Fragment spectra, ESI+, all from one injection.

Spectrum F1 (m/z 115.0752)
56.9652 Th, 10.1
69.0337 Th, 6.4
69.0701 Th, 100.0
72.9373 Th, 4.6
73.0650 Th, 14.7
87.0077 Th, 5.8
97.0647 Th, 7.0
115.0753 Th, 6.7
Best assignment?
C6H11O2+; most likely C6H10O2 as [M+H]+. No structure assigned. RT = 0.7 min.
Possible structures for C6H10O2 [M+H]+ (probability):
Caprolactone, O=C1CCCCCO1 (0.31)
5-Hexanolide, CC1CCCC(=O)O1 (0.05)
Gamma-Caprolactone, CCC1CCC(=O)O1 (0.04)
not listed (0.60)
Peaks:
115.0753 = C6H11O2+ (precursor)
97.0647 = C6H9O+
73.0650 = C4H9O+
69.0701 = C5H9+
69.0337 = C4H5O+

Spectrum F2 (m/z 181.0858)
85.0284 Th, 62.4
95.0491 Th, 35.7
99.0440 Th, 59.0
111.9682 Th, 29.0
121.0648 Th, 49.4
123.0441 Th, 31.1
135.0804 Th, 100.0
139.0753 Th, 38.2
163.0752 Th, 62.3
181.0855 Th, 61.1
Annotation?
Precursor ion composition C10H13O3+; no structure assigned. RT = 0.6 min.
Peaks:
181.0855 = C10H13O3+ (precursor)
163.0752 = C10H11O2+
139.0753 = C8H11O2+
135.0804 = C9H11O+
123.0441 = C7H7O2+
121.0648 = C8H9O+
99.0440 = C5H7O2+
95.0491 = C6H7O+
85.0284 = C4H5O2+

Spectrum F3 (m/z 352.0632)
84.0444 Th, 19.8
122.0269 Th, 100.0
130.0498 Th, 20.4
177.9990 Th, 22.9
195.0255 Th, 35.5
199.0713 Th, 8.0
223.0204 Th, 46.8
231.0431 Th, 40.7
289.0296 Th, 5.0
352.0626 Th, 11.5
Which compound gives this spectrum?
Composition C11H18N3O6S2+; not identified further. Class: Carboxylic acids and derivatives. RT = 0.5 min.
Possible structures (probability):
NC(CCC(=O)NC(CSSCC(N)C(=O)O)C(=O)O)C(=O)O as [M+H-H2O]+ (0.19)
NC(CCC(=O)NC1CSSCC(C(=O)O)NC1=O)C(=O)O as [M+H]+ (0.08)
not listed (0.73)
Peaks:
352.0626 = C11H18N3O6S2+ (precursor)
289.0296 = C10H13N2O4S2+
231.0431 = C8H11N2O4S+
223.0204 = C6H11N2O3S2+
199.0713 = C8H11N2O4+
195.0255 = C5H11N2O2S2+
177.9990 = C5H8NO2S2+
130.0498 = C5H8NO3+
122.0269 = C3H8NO2S+
84.0444 = C4H6NO+

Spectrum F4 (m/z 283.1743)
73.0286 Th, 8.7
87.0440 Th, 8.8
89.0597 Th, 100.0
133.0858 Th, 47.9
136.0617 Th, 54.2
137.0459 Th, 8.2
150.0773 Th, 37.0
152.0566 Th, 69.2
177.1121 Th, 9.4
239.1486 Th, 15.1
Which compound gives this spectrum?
Composition C12H27O7+; not identified further. Possibly formed in the source. RT = 0.4 min.
Peaks:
239.1486 = C10H23O6+
177.1121 = C8H17O4+
133.0858 = C6H13O3+
89.0597 = C4H9O2+
87.0440 = C4H7O2+
73.0286 = C3H5O2+

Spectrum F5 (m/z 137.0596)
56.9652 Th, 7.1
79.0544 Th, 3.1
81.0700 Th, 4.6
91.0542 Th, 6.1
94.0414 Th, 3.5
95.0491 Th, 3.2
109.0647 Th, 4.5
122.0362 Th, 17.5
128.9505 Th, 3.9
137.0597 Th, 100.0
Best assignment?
Composition C8H9O2+; not identified further. RT = 0.5 min.
Peaks:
137.0597 = C8H9O2+ (precursor)
122.0362 = C7H6O2+•
109.0647 = C7H9O+
95.0491 = C6H7O+
94.0414 = C6H6O+•
91.0542 = C7H7+
81.0700 = C6H9+
79.0544 = C6H7+

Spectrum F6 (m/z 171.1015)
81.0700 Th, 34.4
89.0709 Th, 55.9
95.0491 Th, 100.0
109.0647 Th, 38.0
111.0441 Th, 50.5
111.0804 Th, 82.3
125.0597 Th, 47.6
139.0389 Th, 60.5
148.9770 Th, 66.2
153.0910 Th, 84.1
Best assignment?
C9H15O3+; most likely C9H14O3 as [M+H]+. No structure assigned. RT = 0.6 min.
Peaks:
153.0910 = C9H13O2+
125.0597 = C7H9O2+
111.0804 = C7H11O+
111.0441 = C6H7O2+
109.0647 = C7H9O+
95.0491 = C6H7O+
81.0700 = C6H9+

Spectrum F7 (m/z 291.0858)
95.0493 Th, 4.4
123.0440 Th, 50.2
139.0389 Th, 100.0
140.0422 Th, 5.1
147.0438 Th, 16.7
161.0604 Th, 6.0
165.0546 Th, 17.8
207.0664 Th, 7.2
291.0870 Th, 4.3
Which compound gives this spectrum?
C15H14O6, seen as [M+H]+. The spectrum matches epicatechin, Oc1cc(O)c2c(c1)OC(c1ccc(O)c(O)c1)C(O)C2 (MSI level 2). The isomer 3`,4,4`,5,7-Pentahydroxyflavan (Oc1cc(O)c2c(c1)OC(c1ccc(O)c(O)c1)CC2O) fits about as well. RT = 0.8 min.
Peaks:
291.0870 = C15H15O6+ (precursor)
165.0546 = C9H9O3+
161.0604 = C10H9O2+
147.0438 = C9H7O2+
139.0389 = C7H7O3+
123.0440 = C7H7O2+
95.0493 = C6H7O+

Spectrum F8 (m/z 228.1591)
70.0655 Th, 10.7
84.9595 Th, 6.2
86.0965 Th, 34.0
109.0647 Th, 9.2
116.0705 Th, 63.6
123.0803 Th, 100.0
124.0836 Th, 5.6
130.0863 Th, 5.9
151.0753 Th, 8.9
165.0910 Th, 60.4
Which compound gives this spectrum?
Composition C12H22NO3+; not identified further. RT = 1.2 min.
Peaks:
165.0910 = C10H13O2+
151.0753 = C9H11O2+
123.0803 = C8H11O+
109.0647 = C7H9O+

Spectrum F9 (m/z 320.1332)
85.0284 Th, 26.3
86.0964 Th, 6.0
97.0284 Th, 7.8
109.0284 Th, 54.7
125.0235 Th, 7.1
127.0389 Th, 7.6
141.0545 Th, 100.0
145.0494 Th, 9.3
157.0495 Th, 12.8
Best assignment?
Composition C13H22NO8+; not identified further. RT = 0.4 min.
Peaks:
157.0495 = C7H9O4+
145.0494 = C6H9O4+
141.0545 = C7H9O3+
127.0389 = C6H7O3+
125.0235 = C6H5O3+
109.0284 = C6H5O2+
97.0284 = C5H5O2+
85.0284 = C4H5O2+

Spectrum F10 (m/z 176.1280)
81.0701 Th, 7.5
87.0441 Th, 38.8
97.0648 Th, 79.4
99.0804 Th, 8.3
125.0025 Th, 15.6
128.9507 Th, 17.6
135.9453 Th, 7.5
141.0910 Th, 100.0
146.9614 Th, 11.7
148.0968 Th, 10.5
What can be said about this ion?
C8H18NO3+; most likely C8H14O3 as [M+NH4]+. No structure assigned. RT = 1.0 min.
Possible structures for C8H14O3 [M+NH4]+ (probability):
5-ethyl-5-[(1R)-1-hydroxyethyl]oxolan-2-one, CCC1(C(C)O)CCC(=O)O1 (0.05)
4-ethyl-5-oxohexanoic acid, CCC(CCC(=O)O)C(C)=O (0.05)
6-(1-hydroxyethyl)-5-methyloxan-2-one, CC(O)C1OC(=O)CCC1C (0.04)
not listed (0.86)
Peaks:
141.0910 = C8H13O2+
99.0804 = C6H11O+
97.0648 = C6H9O+
87.0441 = C4H7O2+
81.0701 = C6H9+

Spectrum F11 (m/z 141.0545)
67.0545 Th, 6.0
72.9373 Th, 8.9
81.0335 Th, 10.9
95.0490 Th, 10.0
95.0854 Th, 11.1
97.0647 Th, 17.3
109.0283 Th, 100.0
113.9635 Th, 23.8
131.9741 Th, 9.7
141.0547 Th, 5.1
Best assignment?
C7H9O3+; most likely C7H8O3 as [M+H]+. No structure assigned. RT = 0.5 min.
Possible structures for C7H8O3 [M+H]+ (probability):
2-Methoxyhydroquinone, COc1cc(O)ccc1O (0.27)
3-Methoxycatechol, COc1cccc(O)c1O (0.05)
4-methoxybenzene-1,3-diol, COc1ccc(O)cc1O (0.05)
2-methoxyresorcinol, COc1c(O)cccc1O (0.04)
methyl (2E,4E)-6-oxohexa-2,4-dienoate, COC(=O)C=CC=CC=O (0.04)
not listed (0.55)
Peaks:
141.0547 = C7H9O3+ (precursor)
109.0283 = C6H5O2+
97.0647 = C6H9O+
95.0490 = C6H7O+
81.0335 = C5H5O+
67.0545 = C5H7+

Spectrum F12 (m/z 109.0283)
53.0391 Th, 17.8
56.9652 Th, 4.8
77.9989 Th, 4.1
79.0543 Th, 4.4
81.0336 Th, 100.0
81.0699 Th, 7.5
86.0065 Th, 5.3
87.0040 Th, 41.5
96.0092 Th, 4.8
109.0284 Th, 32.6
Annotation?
Composition C6H5O2+; not identified further. RT = 0.9 min.
Possible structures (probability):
1,4-benzoquinone, O=C1C=CC(=O)C=C1 as [M+H]+ (0.27)
5-Hydroxymethyl-2-furancarboxaldehyde, O=Cc1ccc(CO)o1 as [M+H-H2O]+ (0.10)
1,2-Benzoquinone, O=C1C=CC=CC1=O as [M+H]+ (0.06)
not listed (0.57)
Peaks:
109.0284 = C6H5O2+ (precursor)
81.0336 = C5H5O+
53.0391 = C4H5+

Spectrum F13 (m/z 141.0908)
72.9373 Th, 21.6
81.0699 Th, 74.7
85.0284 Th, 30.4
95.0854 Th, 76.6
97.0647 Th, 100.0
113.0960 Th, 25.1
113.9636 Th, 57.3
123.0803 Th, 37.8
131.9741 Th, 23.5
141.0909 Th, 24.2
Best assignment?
Composition C8H13O2+; not identified further. RT = 1.2 min.
Peaks:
141.0909 = C8H13O2+ (precursor)
123.0803 = C8H11O+
113.0960 = C7H13O+
97.0647 = C6H9O+
95.0854 = C7H11+
85.0284 = C4H5O2+
81.0699 = C6H9+

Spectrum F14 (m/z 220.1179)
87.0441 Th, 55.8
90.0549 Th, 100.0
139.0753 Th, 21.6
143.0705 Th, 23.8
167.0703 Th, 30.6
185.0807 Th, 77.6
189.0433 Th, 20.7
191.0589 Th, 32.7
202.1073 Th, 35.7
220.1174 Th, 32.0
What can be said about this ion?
C9H18NO5+; most likely C9H17NO5 as [M+H]+. No structure assigned. RT = 0.6 min.
Possible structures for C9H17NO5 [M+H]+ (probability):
pantothenic acid, CC(C)(CO)C(O)C(=O)NCCC(=O)O (0.47)
CC(C)(CO)C(O)C(=O)OCCC(N)=O (0.03)
not listed (0.50)
Peaks:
220.1174 = C9H18NO5+ (precursor)
202.1073 = C9H16NO4+
185.0807 = C9H13O4+
167.0703 = C9H11O3+
143.0705 = C7H11O3+
139.0753 = C8H11O2+
90.0549 = C3H8NO2+
87.0441 = C4H7O2+

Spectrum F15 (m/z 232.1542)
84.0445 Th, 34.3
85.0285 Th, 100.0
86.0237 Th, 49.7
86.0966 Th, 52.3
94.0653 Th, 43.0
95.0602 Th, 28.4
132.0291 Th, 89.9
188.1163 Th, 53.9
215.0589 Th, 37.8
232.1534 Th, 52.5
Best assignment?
[M+H]+ of CAR 4:0, C11H21NO4 (rule-based lipid annotation). RT = 0.6 min.
Peaks:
232.1534 = C11H22NO4+ (precursor)
132.0291 = C4H6NO4+
94.0653 = C6H8N+
86.0966 = C5H12N+
86.0237 = C3H4NO2+
85.0285 = C4H5O2+
84.0445 = C4H6NO+

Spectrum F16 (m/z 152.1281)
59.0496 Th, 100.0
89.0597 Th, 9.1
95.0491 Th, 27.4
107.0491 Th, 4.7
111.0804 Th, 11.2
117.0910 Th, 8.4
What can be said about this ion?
C6H18NO3+; most likely C6H14O3 as [M+NH4]+. No structure assigned. RT = 0.6 min.
Peaks:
117.0910 = C6H13O2+
89.0597 = C4H9O2+
59.0496 = C3H7O+

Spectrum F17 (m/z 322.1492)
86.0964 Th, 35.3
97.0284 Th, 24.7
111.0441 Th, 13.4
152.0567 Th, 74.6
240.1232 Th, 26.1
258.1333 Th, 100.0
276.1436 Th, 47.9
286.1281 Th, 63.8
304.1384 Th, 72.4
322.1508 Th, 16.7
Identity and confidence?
C13H24NO8+; most likely C13H23NO8 as [M+H]+. No structure assigned. RT = 0.5 min.
Peaks:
322.1508 = C13H24NO8+ (precursor)
304.1384 = C13H22NO7+
286.1281 = C13H20NO6+
276.1436 = C12H22NO6+
258.1333 = C12H20NO5+
240.1232 = C12H18NO4+
111.0441 = C6H7O2+
97.0284 = C5H5O2+
86.0964 = C5H12N+

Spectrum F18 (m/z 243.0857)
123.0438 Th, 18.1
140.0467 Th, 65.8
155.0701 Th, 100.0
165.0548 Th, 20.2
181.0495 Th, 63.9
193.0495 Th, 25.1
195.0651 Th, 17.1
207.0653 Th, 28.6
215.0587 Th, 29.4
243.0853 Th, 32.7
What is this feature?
C11H15O6+; most likely C11H14O6 as [M+H]+. No structure assigned. RT = 1.0 min.
Possible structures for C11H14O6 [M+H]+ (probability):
2,3-dihydroxy-1-(4-hydroxy-3,5-dimethoxyphenyl)propan-1-one, COc1cc(C(=O)C(O)CO)cc(OC)c1O (0.48)
methyl 2-hydroxy-2-(4-hydroxy-3,5-dimethoxyphenyl)acetate, COC(=O)C(O)c1cc(OC)c(O)c(OC)c1 (0.04)
not listed (0.48)
Peaks:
243.0853 = C11H15O6+ (precursor)
207.0653 = C11H11O4+
195.0651 = C10H11O4+
193.0495 = C10H9O4+
181.0495 = C9H9O4+
165.0548 = C9H9O3+
155.0701 = C8H11O3+
140.0467 = C7H8O3+•
123.0438 = C7H7O2+

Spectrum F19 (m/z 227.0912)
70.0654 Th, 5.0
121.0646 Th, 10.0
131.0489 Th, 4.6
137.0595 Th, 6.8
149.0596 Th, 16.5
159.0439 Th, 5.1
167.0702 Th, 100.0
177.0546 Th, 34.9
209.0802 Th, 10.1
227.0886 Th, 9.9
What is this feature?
C11H15O5+; most likely C11H14O5 as [M+H]+. No structure assigned. RT = 0.5 min.
Peaks:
227.0886 = C11H15O5+ (precursor)
209.0802 = C11H13O4+
177.0546 = C10H9O3+
167.0702 = C9H11O3+
159.0439 = C10H7O2+
149.0596 = C9H9O2+
137.0595 = C8H9O2+
131.0489 = C9H7O+
121.0646 = C8H9O+

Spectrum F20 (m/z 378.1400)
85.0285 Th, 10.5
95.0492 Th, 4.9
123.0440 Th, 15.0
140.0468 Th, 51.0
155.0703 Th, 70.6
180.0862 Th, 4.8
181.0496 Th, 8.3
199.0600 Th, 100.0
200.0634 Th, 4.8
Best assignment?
[M+NH4]+ of C15H20O10: Glucosyringic acid, COc1cc(C(=O)O)cc(OC)c1OC1OC(CO)C(O)C(O)C1O, or an isomer much like it. Class: Tannins. RT = 0.9 min.
Possible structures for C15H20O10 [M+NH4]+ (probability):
Glucosyringic acid, COc1cc(C(=O)O)cc(OC)c1OC1OC(CO)C(O)C(O)C1O (0.40)
Benzoic acid + 1O, 2MeO, O-Hex, COc1cc(C(=O)OC2OC(CO)C(O)C(O)C2O)cc(OC)c1O (0.12)
not listed (0.48)
Peaks:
199.0600 = C9H11O5+
181.0496 = C9H9O4+
180.0862 = C6H14NO5+
155.0703 = C8H11O3+
140.0468 = C7H8O3+•
123.0440 = C7H7O2+
95.0492 = C6H7O+
85.0285 = C4H5O2+

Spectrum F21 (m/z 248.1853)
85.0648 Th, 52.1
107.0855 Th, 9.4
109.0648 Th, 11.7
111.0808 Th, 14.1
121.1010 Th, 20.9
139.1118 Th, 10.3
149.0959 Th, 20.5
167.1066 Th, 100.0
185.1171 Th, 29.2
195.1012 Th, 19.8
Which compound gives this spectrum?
C12H26NO4+; most likely C12H22O4 as [M+NH4]+. No structure assigned. RT = 1.2 min.
Peaks:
185.1171 = C10H17O3+
167.1066 = C10H15O2+
149.0959 = C10H13O+
139.1118 = C9H15O+
121.1010 = C9H13+
111.0808 = C7H11O+
109.0648 = C7H9O+
107.0855 = C8H11+
85.0648 = C5H9O+

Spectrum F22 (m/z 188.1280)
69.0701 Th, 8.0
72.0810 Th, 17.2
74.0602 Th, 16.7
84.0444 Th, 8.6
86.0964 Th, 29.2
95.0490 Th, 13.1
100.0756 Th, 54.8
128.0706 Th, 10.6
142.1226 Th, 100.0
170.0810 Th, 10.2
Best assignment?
C9H18NO3+; most likely C9H17NO3 as [M+H]+. No structure assigned. RT = 0.4 min.
Possible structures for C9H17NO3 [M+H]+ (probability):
4-methyl-2-(propanoylamino)pentanoic acid, CCC(=O)NC(CC(C)C)C(=O)O (0.05)
4-methyl-2-(2-oxopropylamino)pentanoic acid, CC(=O)CNC(CC(C)C)C(=O)O (0.05)
3-methyl-2-(propanoylamino)pentanoic acid, CCC(=O)NC(C(=O)O)C(C)CC (in silico) (0.04)
not listed (0.86)
Peaks:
142.1226 = C8H16NO+
128.0706 = C6H10NO2+
100.0756 = C5H10NO+
95.0490 = C6H7O+
86.0964 = C5H12N+
84.0444 = C4H6NO+
74.0602 = C3H8NO+
72.0810 = C4H10N+
69.0701 = C5H9+

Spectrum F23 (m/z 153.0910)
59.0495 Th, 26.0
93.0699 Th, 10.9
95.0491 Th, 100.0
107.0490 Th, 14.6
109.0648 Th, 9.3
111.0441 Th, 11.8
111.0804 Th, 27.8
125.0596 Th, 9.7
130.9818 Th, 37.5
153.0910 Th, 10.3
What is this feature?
Composition C9H13O2+; not identified further. RT = 0.5 min.
Peaks:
153.0910 = C9H13O2+ (precursor)
125.0596 = C7H9O2+
111.0804 = C7H11O+
111.0441 = C6H7O2+
109.0648 = C7H9O+
107.0490 = C7H7O+
95.0491 = C6H7O+
93.0699 = C7H9+
59.0495 = C3H7O+

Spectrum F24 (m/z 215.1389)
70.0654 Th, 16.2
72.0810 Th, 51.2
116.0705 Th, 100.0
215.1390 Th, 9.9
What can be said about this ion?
[M+H]+ of Valylproline (C10H18N2O3); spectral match. CC(C)C(N)C(=O)N1CCCC1C(=O)O Regioisomers cannot be ruled out by MS2. RT = 0.4 min.
Peaks:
215.1390 = C10H19N2O3+ (precursor)
116.0705 = C5H10NO2+ from *N1CCCC1C(=O)O
72.0810 = C4H10N+ valine immonium
70.0654 = C4H8N+ pyrrolinium (proline/pyrrolidine immonium)

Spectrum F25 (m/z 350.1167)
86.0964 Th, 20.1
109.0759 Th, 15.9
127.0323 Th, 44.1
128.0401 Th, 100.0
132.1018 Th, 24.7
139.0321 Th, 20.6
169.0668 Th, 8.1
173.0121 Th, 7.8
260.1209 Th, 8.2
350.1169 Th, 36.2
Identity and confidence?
C16H20N3O4S+; most likely C16H19N3O4S as [M+H]+. No structure assigned. RT = 0.4 min.
Peaks:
350.1169 = C16H20N3O4S+ (precursor)
260.1209 = C14H18N3S+
139.0321 = C6H7N2S+
132.1018 = C6H14NO2+
127.0323 = C5H7N2S+
109.0759 = C6H9N2+
86.0964 = C5H12N+

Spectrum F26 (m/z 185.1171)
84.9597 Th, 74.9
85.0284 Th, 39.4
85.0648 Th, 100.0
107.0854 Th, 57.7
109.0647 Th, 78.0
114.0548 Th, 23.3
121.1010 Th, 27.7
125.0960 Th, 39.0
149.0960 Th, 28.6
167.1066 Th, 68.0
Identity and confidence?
Composition C10H17O3+; not identified further. RT = 1.2 min.
Peaks:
167.1066 = C10H15O2+
149.0960 = C10H13O+
125.0960 = C8H13O+
121.1010 = C9H13+
109.0647 = C7H9O+
107.0854 = C8H11+
85.0648 = C5H9O+
85.0284 = C4H5O2+

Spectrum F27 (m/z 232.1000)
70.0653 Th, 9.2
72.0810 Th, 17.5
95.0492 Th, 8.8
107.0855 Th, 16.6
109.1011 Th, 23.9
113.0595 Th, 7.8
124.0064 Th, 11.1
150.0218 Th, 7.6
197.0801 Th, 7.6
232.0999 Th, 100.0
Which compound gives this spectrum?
Ion formula probably C10H18NO3S+. RT = 1.2 min.
Peaks:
232.0999 = C10H18NO3S+ (precursor)
150.0218 = C4H8NO3S+
124.0064 = C2H6NO3S+
113.0595 = C6H9O2+
109.1011 = C8H13+
107.0855 = C8H11+
95.0492 = C6H7O+
72.0810 = C4H10N+
70.0653 = C4H8N+

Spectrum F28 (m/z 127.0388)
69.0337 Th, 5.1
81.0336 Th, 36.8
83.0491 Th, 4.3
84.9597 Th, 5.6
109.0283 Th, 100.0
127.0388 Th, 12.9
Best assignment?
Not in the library, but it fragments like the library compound (Cc1cc(O)c(C)o1) offset by +13.9793 = +O -H2. Likely C6H6O3, observed as [M+H]+. Likely change: CH2 oxidized to a carbonyl. The formula is firmer than the structure. RT = 0.5 min.
Peaks:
127.0388 = C6H7O3+ (precursor)
109.0283 = C6H5O2+
81.0336 = C5H5O+
69.0337 = C4H5O+

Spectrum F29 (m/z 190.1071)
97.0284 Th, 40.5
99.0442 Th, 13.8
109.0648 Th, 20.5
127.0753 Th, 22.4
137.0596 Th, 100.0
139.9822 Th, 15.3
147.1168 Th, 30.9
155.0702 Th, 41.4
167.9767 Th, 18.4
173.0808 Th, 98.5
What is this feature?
Composition C8H16NO4+; not identified further. RT = 1.1 min.
Peaks:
173.0808 = C8H13O4+
155.0702 = C8H11O3+
137.0596 = C8H9O2+
127.0753 = C7H11O2+
109.0648 = C7H9O+
99.0442 = C5H7O2+
97.0284 = C5H5O2+

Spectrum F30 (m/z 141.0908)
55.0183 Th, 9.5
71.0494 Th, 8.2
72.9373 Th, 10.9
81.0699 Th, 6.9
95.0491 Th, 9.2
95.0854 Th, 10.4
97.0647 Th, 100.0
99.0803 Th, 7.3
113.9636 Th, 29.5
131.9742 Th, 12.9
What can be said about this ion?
Composition C8H13O2+; not identified further. RT = 0.7 min.
Peaks:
99.0803 = C6H11O+
97.0647 = C6H9O+
95.0854 = C7H11+
95.0491 = C6H7O+
81.0699 = C6H9+
71.0494 = C4H7O+
55.0183 = C3H3O+

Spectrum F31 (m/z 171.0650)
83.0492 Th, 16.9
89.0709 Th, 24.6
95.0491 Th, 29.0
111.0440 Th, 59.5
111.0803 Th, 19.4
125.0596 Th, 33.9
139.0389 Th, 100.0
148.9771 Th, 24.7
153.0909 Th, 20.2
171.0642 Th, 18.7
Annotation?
C8H11O4+; most likely C8H10O4 as [M+H]+. No structure assigned. RT = 0.5 min.
Peaks:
171.0642 = C8H11O4+ (precursor)
139.0389 = C7H7O3+
125.0596 = C7H9O2+
111.0440 = C6H7O2+
95.0491 = C6H7O+
83.0492 = C5H7O+

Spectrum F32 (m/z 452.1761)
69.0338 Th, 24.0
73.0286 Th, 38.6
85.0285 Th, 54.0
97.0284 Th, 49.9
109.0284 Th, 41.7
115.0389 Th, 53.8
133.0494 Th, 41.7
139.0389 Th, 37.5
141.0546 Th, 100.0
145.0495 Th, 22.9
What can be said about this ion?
C18H30NO12+; most likely C18H26O12 as [M+NH4]+. No structure assigned. RT = 0.5 min.
Peaks:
145.0495 = C6H9O4+
141.0546 = C7H9O3+
139.0389 = C7H7O3+
133.0494 = C5H9O4+
115.0389 = C5H7O3+
109.0284 = C6H5O2+
97.0284 = C5H5O2+
85.0285 = C4H5O2+
73.0286 = C3H5O2+
69.0338 = C4H5O+

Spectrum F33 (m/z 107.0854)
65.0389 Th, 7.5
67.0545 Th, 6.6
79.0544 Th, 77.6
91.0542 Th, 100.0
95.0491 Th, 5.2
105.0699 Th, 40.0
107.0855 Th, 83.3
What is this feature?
Composition C8H11+; not identified further. RT = 0.9 min.
Peaks:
107.0855 = C8H11+ (precursor)
91.0542 = C7H7+
79.0544 = C6H7+
67.0545 = C5H7+
65.0389 = C5H5+

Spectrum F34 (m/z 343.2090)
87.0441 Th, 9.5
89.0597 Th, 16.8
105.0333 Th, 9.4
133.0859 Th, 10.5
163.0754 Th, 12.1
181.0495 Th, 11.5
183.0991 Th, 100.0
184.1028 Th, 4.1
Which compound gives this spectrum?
Composition C16H32NaO6+; not identified further. RT = 0.9 min.
Peaks:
183.0991 = C8H16NaO3+
163.0754 = C10H11O2+
133.0859 = C6H13O3+
105.0333 = C7H5O+
89.0597 = C4H9O2+
87.0441 = C4H7O2+

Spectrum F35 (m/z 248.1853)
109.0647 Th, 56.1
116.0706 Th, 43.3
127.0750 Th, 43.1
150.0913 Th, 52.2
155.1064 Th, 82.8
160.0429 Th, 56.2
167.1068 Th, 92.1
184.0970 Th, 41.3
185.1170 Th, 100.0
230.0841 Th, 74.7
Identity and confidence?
Composition C12H26NO4+; not identified further. RT = 0.6 min.
Peaks:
185.1170 = C10H17O3+
167.1068 = C10H15O2+
155.1064 = C9H15O2+
150.0913 = C9H12NO+
127.0750 = C7H11O2+
109.0647 = C7H9O+

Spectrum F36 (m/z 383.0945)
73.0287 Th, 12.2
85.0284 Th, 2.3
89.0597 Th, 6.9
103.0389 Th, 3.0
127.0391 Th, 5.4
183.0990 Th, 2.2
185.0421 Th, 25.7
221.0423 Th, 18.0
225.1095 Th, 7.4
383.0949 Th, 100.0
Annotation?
C15H20NaO10+; most likely C15H20O10 as [M+Na]+. No structure assigned. RT = 0.9 min.
Possible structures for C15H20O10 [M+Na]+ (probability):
Benzoic acid + 1O, 2MeO, O-Hex, COc1cc(C(=O)OC2OC(CO)C(O)C(O)C2O)cc(OC)c1O (0.04)
Glucosyringic acid, COc1cc(C(=O)O)cc(OC)c1OC1OC(CO)C(O)C(O)C1O (0.04)
COc1cc(C(=O)OC2OC(CO)C(O)C(O)C2O)cc(O)c1OC (0.03)
not listed (0.89)
Peaks:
383.0949 = C15H20NaO10+ (precursor)
221.0423 = C9H10NaO5+
185.0421 = C6H10NaO5+
183.0990 = C8H16NaO3+
127.0391 = C6H7O3+
103.0389 = C4H7O3+
89.0597 = C4H9O2+
85.0284 = C4H5O2+
73.0287 = C3H5O2+

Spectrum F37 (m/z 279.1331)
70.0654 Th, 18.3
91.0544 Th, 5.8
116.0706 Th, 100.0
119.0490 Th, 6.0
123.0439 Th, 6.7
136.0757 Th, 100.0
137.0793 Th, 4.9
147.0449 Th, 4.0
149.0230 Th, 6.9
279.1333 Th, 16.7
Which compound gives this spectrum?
C14H18N2O4, seen as [M+H]+. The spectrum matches tyrosyl-proline, NC(Cc1ccc(O)cc1)C(=O)N1CCCC1C(=O)O (MSI level 2). RT = 0.6 min.
Peaks:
279.1333 = C14H19N2O4+ (precursor)
149.0230 = C8H5O3+
147.0449 = C9H7O2+
136.0757 = C8H10NO+ tyrosine immonium
119.0490 = C8H7O+
116.0706 = C5H10NO2+ from *N1CCCC1C(=O)O
91.0544 = C7H7+ benzyl/tropylium
70.0654 = C4H8N+ pyrrolinium (proline/pyrrolidine immonium)

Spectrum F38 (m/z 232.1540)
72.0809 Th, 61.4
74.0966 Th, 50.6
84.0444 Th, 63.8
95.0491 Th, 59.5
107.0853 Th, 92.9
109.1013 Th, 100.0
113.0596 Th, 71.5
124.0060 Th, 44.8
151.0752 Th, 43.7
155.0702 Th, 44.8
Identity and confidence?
Composition C11H22NO4+; not identified further. RT = 1.0 min.
Peaks:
155.0702 = C8H11O3+
151.0752 = C9H11O2+
113.0596 = C6H9O2+
109.1013 = C8H13+
107.0853 = C8H11+
95.0491 = C6H7O+
84.0444 = C4H6NO+
74.0966 = C4H12N+
72.0809 = C4H10N+

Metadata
Source given for the study: environmental samples
MS platform: Q Exactive
Preparation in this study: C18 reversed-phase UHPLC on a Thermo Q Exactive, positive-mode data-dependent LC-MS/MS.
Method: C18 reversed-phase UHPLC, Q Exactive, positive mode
Title: EMP 500 Metabolomics
Repository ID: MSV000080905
